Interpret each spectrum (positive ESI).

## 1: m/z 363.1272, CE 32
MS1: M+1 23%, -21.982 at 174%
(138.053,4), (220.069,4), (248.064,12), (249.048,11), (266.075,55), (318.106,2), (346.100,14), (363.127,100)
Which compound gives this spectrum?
Ion C14H20N4NaO6+, likely [M+Na]+ of C14H20N4O6; structure open. Likely class: Polypeptides. Estimated probability 0.99. It comes off at 221 s.
Chance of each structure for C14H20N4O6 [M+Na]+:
NC(=O)CC(NC(=O)C1CCC(=O)N1)C(=O)N1CCCC1C(=O)O (in silico), p=13%
none of these, p=87%
Peaks:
138.053 = C5H9NNaO2+
220.069 = C8H11N3NaO3+
248.064 = C9H11N3NaO4+
249.048 = C9H10N2NaO5+
266.075 = C9H13N3NaO5+ loss of C5H7NO
318.106 = C13H17N3NaO5+ loss of CH3NO
346.100 = C14H17N3NaO6+ loss of NH3
363.127 = C14H20N4NaO6+ precursor

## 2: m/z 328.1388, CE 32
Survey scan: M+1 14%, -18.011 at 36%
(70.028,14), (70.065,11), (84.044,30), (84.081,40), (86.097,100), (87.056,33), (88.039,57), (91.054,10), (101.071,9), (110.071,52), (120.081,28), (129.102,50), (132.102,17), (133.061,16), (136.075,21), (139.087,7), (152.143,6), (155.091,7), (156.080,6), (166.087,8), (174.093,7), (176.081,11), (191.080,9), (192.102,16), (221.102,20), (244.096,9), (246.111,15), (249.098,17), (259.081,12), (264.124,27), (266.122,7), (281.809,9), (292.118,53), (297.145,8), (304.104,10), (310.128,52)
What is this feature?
Ion C15H22NO7+, likely [M+H]+ of C15H21NO7; structure open. Estimated probability 0.90. It comes off at 215 s.
Peaks:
70.028 = C3H4NO+
70.065 = C4H8N+
84.044 = C4H6NO+
84.081 = C5H10N+
86.097 = C5H12N+
88.039 = C3H6NO2+
91.054 = C7H7+
120.081 = C8H10N+
132.102 = C6H14NO2+
136.075 = C8H10NO+
152.143 = C10H18N+
166.087 = C9H12NO2+
192.102 = C11H14NO2+
221.102 = C9H17O6+
244.096 = C14H14NO3+ loss of CH8O4
249.098 = C10H17O7+ loss of C5H5N
259.081 = C11H15O7+ loss of C4H7N
292.118 = C15H18NO5+ loss of 2 H2O
310.128 = C15H20NO6+ loss of H2O

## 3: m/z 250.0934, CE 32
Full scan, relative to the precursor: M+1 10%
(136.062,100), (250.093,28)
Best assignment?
The ion is C10H12N5O3+. Estimated probability 1.00. It comes off at 223 s.
Chance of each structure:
Adenosine, Nc1ncnc2c1ncn2C1OC(CO)C(O)C1O as [M+H-H2O]+, p=30%
Nc1ncnc2c1ncn2C1OC(CO)=CC1O as [M+H]+, p=7%
5-(6-aminopurin-9-yl)-3-hydroxyoxolane-2-carbaldehyde, Nc1ncnc2c1ncn2C1CC(O)C(C=O)O1 as [M+H]+, p=5%
none of these, p=58%
Peaks:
136.062 = C5H6N5+
250.093 = C10H12N5O3+ precursor

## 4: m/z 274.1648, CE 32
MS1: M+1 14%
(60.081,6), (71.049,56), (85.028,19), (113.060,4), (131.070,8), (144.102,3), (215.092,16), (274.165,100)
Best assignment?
Ion C13H24NO5+, likely [M+H]+ of C13H23NO5; structure open. Estimated probability 0.72. It comes off at 223 s.
Peaks:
60.081 = C3H10N+
71.049 = C4H7O+
85.028 = C4H5O2+
113.060 = C6H9O2+
131.070 = C6H11O3+
144.102 = C7H14NO2+
215.092 = C10H15O5+ loss of C3H9N
274.165 = C13H24NO5+ precursor

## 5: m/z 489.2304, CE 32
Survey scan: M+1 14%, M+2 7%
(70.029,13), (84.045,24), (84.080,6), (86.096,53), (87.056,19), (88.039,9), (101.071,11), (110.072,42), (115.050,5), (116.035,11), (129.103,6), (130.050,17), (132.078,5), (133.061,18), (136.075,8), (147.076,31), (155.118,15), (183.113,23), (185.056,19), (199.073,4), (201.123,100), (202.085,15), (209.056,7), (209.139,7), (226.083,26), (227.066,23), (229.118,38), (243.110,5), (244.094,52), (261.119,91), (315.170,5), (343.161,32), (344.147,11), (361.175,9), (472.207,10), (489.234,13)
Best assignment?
Ion C19H33N6O9+, likely [M+H]+ of C19H32N6O9; structure open. Estimated probability 0.98. It comes off at 223 s.
Peaks:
70.029 = C3H4NO+
84.045 = C4H6NO+
84.080 = C5H10N+
86.096 = C5H12N+
87.056 = C3H7N2O+
88.039 = C3H6NO2+
101.071 = C4H9N2O+
110.072 = C5H8N3+
115.050 = C4H7N2O2+
116.035 = C4H6NO3+
129.103 = C6H13N2O+
130.050 = C5H8NO3+
133.061 = C4H9N2O3+
136.075 = C8H10NO+
147.076 = C5H11N2O3+
155.118 = C8H15N2O+
183.113 = C9H15N2O2+
185.056 = C7H9N2O4+
199.073 = C9H7N6+
201.123 = C9H17N2O3+
226.083 = C9H12N3O4+
227.066 = C9H11N2O5+
229.118 = C10H17N2O4+
243.110 = C9H15N4O4+
244.094 = C9H14N3O5+
261.119 = C9H17N4O5+
343.161 = C14H23N4O6+
489.234 = C19H33N6O9+ precursor

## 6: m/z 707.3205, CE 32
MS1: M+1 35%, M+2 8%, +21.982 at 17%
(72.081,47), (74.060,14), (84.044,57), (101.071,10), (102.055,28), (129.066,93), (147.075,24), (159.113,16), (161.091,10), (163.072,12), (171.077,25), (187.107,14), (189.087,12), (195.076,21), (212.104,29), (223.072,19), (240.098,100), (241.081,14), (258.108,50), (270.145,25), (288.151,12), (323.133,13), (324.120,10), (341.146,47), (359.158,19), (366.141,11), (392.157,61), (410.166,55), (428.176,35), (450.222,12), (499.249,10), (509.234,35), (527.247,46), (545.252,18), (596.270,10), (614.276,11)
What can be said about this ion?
Ion C27H47N8O14+, likely [M+H]+ of C27H46N8O14; structure open. Likely class: Polypeptides. Estimated probability 0.94. It comes off at 222 s.
Peaks:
72.081 = C4H10N+
74.060 = C3H8NO+
84.044 = C4H6NO+
101.071 = C4H9N2O+
102.055 = C4H8NO2+
129.066 = C5H9N2O2+
159.113 = C7H15N2O2+
161.091 = C6H13N2O3+
163.072 = C5H11N2O4+
171.077 = C7H11N2O3+
187.107 = C8H15N2O3+
189.087 = C7H13N2O4+
195.076 = C9H11N2O3+
212.104 = C11H16O4+•
240.098 = C10H14N3O4+
241.081 = C10H13N2O5+
258.108 = C10H16N3O5+
270.145 = C12H20N3O4+
288.151 = C7H22N5O7+
323.133 = C13H23O9+
366.141 = C15H20N5O6+
545.252 = C17H37N8O12+
614.276 = C22H42N6O14+•

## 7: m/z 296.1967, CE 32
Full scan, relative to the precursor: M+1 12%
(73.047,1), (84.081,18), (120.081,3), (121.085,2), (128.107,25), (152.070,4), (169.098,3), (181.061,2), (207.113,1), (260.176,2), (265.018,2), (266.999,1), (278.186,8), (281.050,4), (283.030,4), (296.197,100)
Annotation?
C15H26N3O3+ fits the precursor and fragments; [M+H]+ of C15H25N3O3. Structure not assigned. It comes off at 222 s.
Peaks:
84.081 = C5H10N+
120.081 = C8H10N+
128.107 = C7H14NO+
152.070 = C8H10NO2+
181.061 = C8H9N2O3+
207.113 = C11H15N2O2+ loss of C4H11NO
260.176 = C15H22N3O+ loss of 2 H2O
278.186 = C15H24N3O2+ loss of H2O
296.197 = C15H26N3O3+ precursor

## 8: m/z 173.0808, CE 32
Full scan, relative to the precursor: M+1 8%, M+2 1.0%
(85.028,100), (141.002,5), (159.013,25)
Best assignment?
The ion is C8H13O4+. Possibly formed in the source. Estimated probability 0.94. It comes off at 219 s.
Peaks:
85.028 = C4H5O2+ loss of C4H8O2

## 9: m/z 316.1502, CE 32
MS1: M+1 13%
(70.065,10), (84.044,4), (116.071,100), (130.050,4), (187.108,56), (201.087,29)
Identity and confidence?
Ion C13H22N3O6+, likely [M+H]+ of C13H21N3O6; structure open. Likely class: Carboxylic acids and derivatives. Estimated probability 1.00. It comes off at 214 s.
Chance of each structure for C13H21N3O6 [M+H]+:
CC(NC(=O)CCC(N)C(=O)O)C(=O)N1CCCC1C(=O)O (in silico), p=21%
Glu-Ala-Pro, CC(NC(=O)C(N)CCC(=O)O)C(=O)N1CCCC1C(=O)O, p=6%
none of these, p=73%
Peaks:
70.065 = C4H8N+
84.044 = C4H6NO+
116.071 = C5H10NO2+
130.050 = C5H8NO3+
187.108 = C8H15N2O3+
201.087 = C8H13N2O4+

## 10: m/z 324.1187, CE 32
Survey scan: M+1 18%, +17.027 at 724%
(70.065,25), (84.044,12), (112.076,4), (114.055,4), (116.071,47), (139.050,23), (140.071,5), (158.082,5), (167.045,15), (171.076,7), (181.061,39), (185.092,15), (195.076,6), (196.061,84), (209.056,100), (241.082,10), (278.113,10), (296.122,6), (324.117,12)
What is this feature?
Ion C14H18N3O6+, likely [M+H]+ of C14H17N3O6; structure open. Estimated probability 0.84. It comes off at 222 s.
Peaks:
70.065 = C4H8N+
84.044 = C4H6NO+
112.076 = C6H10NO+
114.055 = C5H8NO2+
116.071 = C5H10NO2+
139.050 = C6H7N2O2+
140.071 = C7H10NO2+
158.082 = C7H12NO3+
167.045 = C7H7N2O3+
171.076 = C7H11N2O3+
181.061 = C8H9N2O3+
185.092 = C8H13N2O3+
195.076 = C9H11N2O3+
196.061 = C9H10NO4+
209.056 = C9H9N2O4+
241.082 = C10H13N2O5+ loss of C4H5NO
278.113 = C13H16N3O4+ loss of CH2O2
324.117 = C14H18N3O6+ precursor

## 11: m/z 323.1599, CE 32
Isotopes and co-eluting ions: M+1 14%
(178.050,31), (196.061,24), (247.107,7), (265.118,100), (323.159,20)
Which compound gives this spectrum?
Tentative composition C16H23N2O5+. Estimated probability 0.64. It comes off at 225 s.
Peaks:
178.050 = C9H8NO3+
196.061 = C9H10NO4+
247.107 = C13H15N2O3+ loss of C3H8O2
265.118 = C13H17N2O4+ loss of C3H6O
323.159 = C16H23N2O5+ precursor

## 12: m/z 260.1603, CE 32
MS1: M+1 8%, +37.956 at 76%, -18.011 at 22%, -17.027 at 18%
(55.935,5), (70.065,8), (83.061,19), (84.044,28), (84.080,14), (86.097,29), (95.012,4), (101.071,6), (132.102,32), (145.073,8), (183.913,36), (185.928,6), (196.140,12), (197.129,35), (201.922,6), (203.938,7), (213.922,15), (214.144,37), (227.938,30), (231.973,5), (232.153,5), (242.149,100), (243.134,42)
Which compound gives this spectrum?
Ion C11H22N3O4+, likely [M+H]+ of C11H21N3O4; structure open. Likely class: Carboxylic acids and derivatives. Estimated probability 0.99. It comes off at 220 s.
Chance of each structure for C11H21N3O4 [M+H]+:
Gln-Leu, CC(C)CC(NC(=O)C(N)CCC(N)=O)C(=O)O, p=15%
none of these, p=85%
Peaks:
70.065 = C4H8N+
83.061 = C4H7N2+
84.044 = C4H6NO+
84.080 = C5H10N+
86.097 = C5H12N+
95.012 = C5H3O2+
101.071 = C4H9N2O+
132.102 = C6H14NO2+
197.129 = C10H17N2O2+ loss of CH5NO2
242.149 = C11H20N3O3+ loss of H2O
243.134 = C11H19N2O4+ loss of NH3

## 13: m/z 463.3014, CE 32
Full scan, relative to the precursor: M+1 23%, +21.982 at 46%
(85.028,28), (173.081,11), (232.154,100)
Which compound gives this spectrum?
The ion is C22H43N2O8+. Estimated probability 0.97. It comes off at 225 s.
Peaks:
85.028 = C4H5O2+
173.081 = C8H13O4+
232.154 = C11H22NO4+

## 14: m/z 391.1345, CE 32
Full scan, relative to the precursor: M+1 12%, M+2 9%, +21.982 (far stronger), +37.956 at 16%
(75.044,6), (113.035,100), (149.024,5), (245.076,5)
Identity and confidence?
Ion C15H23N2O10+, likely [M+H]+ of C15H22N2O10; structure open. Estimated probability 0.96. It comes off at 213 s.
Peaks:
75.044 = C3H7O2+
113.035 = C4H5N2O2+
149.024 = C8H5O3+
245.076 = C9H13N2O6+

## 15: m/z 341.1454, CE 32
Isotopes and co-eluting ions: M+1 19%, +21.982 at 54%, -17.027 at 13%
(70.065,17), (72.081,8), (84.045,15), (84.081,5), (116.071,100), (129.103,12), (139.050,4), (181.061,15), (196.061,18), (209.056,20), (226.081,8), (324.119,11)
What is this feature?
The ion is C14H21N4O6+. Estimated probability 1.00. It comes off at 224 s.
Peaks:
70.065 = C4H8N+
72.081 = C4H10N+
84.045 = C4H6NO+
84.081 = C5H10N+
116.071 = C5H10NO2+
129.103 = C6H13N2O+
139.050 = C6H7N2O2+
181.061 = C8H9N2O3+
196.061 = C9H10NO4+
209.056 = C9H9N2O4+
324.119 = C14H18N3O6+ loss of NH3

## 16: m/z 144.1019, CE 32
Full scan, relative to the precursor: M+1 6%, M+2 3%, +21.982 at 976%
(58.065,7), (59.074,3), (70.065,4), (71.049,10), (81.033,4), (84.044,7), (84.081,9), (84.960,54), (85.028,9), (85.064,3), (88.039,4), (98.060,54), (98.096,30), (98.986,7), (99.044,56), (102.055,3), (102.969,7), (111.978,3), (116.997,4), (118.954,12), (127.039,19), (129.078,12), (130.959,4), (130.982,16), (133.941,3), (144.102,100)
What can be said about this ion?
The ion is C7H14NO2+. Possibly formed in the source. Estimated probability 0.98. It comes off at 220 s.
Peaks:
58.065 = C3H8N+ loss of C4H6O2
70.065 = C4H8N+ loss of C3H6O2
71.049 = C4H7O+ loss of C3H7NO
81.033 = C5H5O+ loss of C2H9NO
84.044 = C4H6NO+ loss of C3H8O
84.081 = C5H10N+ loss of C2H4O2
85.028 = C4H5O2+ loss of C3H9N
85.064 = C5H9O+ loss of C2H5NO
88.039 = C3H6NO2+ loss of C4H8
98.060 = C5H8NO+ loss of C2H6O
98.096 = C6H12N+ loss of CH2O2
99.044 = C5H7O2+ loss of C2H7N
102.055 = C4H8NO2+ loss of C3H6
144.102 = C7H14NO2+ precursor

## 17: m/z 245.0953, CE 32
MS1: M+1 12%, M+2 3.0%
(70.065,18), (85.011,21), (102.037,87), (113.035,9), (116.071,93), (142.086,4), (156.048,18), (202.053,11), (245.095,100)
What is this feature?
Ion C10H17N2O3S+, likely [M+H]+ of C10H16N2O3S; structure open. Likely class: Carboxylic acids and derivatives. Estimated probability 0.99. It comes off at 215 s.
Peaks:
70.065 = C4H8N+
85.011 = C4H5S+
102.037 = C4H8NS+
113.035 = C4H5N2O2+
116.071 = C5H10NO2+
142.086 = C7H12NO2+
156.048 = C7H10NOS+ loss of C3H7NO2
202.053 = C8H12NO3S+ loss of C2H5N
245.095 = C10H17N2O3S+ precursor

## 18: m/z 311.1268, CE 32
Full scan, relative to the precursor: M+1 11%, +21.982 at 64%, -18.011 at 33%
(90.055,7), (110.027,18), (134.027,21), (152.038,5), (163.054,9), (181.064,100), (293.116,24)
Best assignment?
Ion C11H23N2O6S+, likely [M+H]+ of C11H22N2O6S; structure open. Likely class: Carboxylic acids and derivatives. Estimated probability 0.99. It comes off at 219 s.
Chance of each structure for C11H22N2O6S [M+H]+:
CC(C)(CO)C(O)C(=O)NCCC(=O)NCCS(=O)O (in silico), p=20%
none of these, p=80%
Peaks:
90.055 = C3H8NO2+
110.027 = C2H8NO2S+
134.027 = C4H8NO2S+
152.038 = C4H10NO3S+
163.054 = C5H11N2O2S+
181.064 = C5H13N2O3S+
293.116 = C11H21N2O5S+ loss of H2O

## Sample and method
Organism: Homo sapiens
Acquired on: Thermo Q Exactive HF-X Orbitrap
Sample: clinical group: normal semen quality; material: seminal plasma; birth outcome: Live birth; chromatography: Reversed phase; Acquity UPLC HSS T3 C18 (100 x 2.1mm, 1.8um); seminal quality: NSQ
Data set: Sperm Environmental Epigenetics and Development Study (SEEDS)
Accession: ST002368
